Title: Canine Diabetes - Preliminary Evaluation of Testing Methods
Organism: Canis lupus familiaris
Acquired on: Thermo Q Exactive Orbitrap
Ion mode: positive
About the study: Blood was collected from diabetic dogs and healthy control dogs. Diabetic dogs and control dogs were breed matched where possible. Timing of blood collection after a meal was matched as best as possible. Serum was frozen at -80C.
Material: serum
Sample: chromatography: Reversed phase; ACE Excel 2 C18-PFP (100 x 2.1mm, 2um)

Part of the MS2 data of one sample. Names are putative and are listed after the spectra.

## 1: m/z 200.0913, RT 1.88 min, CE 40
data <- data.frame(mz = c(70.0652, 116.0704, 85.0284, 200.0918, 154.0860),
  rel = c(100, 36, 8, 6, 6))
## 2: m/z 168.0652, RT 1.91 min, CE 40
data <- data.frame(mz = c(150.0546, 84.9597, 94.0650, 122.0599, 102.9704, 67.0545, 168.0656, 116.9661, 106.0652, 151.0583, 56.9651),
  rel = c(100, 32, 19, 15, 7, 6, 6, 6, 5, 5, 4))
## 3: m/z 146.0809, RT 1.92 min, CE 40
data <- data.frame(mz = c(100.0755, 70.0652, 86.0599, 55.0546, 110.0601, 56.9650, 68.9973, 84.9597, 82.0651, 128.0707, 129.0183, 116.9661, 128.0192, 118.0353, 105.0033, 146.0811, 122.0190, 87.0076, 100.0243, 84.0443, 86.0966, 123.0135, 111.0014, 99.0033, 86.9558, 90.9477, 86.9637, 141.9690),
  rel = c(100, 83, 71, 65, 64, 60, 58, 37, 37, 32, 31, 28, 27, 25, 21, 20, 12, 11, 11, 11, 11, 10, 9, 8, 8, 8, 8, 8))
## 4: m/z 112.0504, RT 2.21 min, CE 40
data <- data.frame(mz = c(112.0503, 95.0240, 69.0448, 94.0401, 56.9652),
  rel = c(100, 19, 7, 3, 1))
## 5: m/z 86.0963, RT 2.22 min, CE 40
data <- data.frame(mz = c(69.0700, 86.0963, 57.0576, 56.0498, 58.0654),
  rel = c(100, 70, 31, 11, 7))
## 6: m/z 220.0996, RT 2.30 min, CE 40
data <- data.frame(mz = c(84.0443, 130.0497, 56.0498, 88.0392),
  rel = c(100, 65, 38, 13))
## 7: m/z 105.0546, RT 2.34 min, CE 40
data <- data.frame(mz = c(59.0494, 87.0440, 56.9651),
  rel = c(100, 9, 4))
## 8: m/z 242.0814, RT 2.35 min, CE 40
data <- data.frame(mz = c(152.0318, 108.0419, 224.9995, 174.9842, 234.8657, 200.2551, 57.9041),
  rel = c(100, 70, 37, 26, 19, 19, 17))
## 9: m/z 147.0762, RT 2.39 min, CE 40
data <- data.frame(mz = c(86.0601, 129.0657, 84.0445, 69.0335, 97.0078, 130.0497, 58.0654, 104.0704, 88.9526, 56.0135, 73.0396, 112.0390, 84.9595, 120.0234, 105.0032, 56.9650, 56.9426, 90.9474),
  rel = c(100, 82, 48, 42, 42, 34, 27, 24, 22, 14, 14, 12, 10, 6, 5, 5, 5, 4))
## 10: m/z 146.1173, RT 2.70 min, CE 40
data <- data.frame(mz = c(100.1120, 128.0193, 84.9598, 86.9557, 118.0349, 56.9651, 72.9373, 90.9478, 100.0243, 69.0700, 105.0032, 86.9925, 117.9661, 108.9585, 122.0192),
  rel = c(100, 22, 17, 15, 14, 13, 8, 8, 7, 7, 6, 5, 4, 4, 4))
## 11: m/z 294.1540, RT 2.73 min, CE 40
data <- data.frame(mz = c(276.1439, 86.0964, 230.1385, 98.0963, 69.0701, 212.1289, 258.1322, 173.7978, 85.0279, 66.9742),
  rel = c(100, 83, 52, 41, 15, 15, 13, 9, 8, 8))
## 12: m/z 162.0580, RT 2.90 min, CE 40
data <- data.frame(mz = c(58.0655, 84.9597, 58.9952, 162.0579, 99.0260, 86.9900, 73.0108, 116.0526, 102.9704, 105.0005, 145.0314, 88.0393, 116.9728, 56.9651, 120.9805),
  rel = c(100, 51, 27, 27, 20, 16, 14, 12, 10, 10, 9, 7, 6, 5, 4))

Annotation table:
1 (200.0913): C9H14NO4+; most likely C9H13NO4 as [M+H]+. No structure assigned.
Structure candidates for C9H13NO4 [M+H]+, most likely first: 0.18 1-(4-oxobutanoyl)pyrrolidine-2-carboxylic acid, O=CCCC(=O)N1CCCC1C(=O)O; 0.03 1-(3-oxobutanoyl)pyrrolidine-2-carboxylic acid, CC(=O)CC(=O)N1CCCC1C(=O)O (in silico); 0.79 something else
2 (168.0652): C8H10NO3+; most likely C8H9NO3 as [M+H]+. No structure assigned. Class: Pyridines and derivatives.
Structure candidates for C8H9NO3 [M+H]+, most likely first: 0.14 Pyridoxal, Cc1ncc(CO)c(C=O)c1O; 0.86 something else
3 (146.0809): Composition C6H12NO3+; not identified further.
Structure candidates for C6H11NO3 [M+H]+, most likely first: 0.12 1-hydroxypiperidine-2-carboxylic acid, O=C(O)C1CCCCN1O; 0.88 something else
4 (112.0504): Composition C4H6N3O+; not identified further. Class: Diazines. Possibly formed in the source.
5 (86.0963): Composition C5H12N+; not identified further.
6 (220.0996): Composition C9H18NO3S+; not identified further. Class: Carboxylic acids and derivatives.
Structure candidates, most likely first: 0.09 CCC[S+](C)CC(NC(C)=O)C(=O)O as [M]+ (in silico); 0.06 2-acetamido-3-butan-2-ylsulfanylpropanoic acid, CCC(C)SCC(NC(C)=O)C(=O)O as [M+H]+; 0.05 2-acetamido-3-butylsulfanylpropanoic acid, CCCCSCC(NC(C)=O)C(=O)O as [M+H]+; 0.04 CC[S+](CC)CC(NC(C)=O)C(=O)O as [M]+ (in silico); 0.76 something else
7 (105.0546): C4H9O3+; most likely C4H8O3 as [M+H]+. No structure assigned.
Structure candidates for C4H8O3 [M+H]+, most likely first: 0.26 2-Methyllactate, CC(C)(O)C(=O)O; 0.09 Methyl lactate, COC(=O)C(C)O; 0.08 2-hydroxybutyric acid, CCC(O)C(=O)O; 0.06 3-Hydroxyisobutyric acid, CC(CO)C(=O)O; 0.51 something else
8 (242.0814): Composition C9H17NNaO3S+; not identified further. This ion alone may not settle the call.
9 (147.0762): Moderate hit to beta-Ureidoisobutyric acid, CC(CNC(N)=O)C(=O)O; C5H10N2O3 as [M+H]+. The formula is firmer than the structure. Compound class: Organic acids and derivatives > Organic carbonic acids and derivatives.
10 (146.1173): Composition C7H16NO2+; not identified further.
11 (294.1540): C12H24NO7+; most likely C12H23NO7 as [M+H]+. No structure assigned.
12 (162.0580): C6H12NO2S+; most likely C6H11NO2S as [M+H]+. No structure assigned. Class: Carboxylic acids and derivatives.
Structure candidates for C6H11NO2S [M+H]+, most likely first: 0.21 2-ethyl-1,3-thiazolidine-4-carboxylic acid, CCC1NC(C(=O)O)CS1; 0.20 CC1(C)NC(C(=O)O)CS1; 0.59 something else
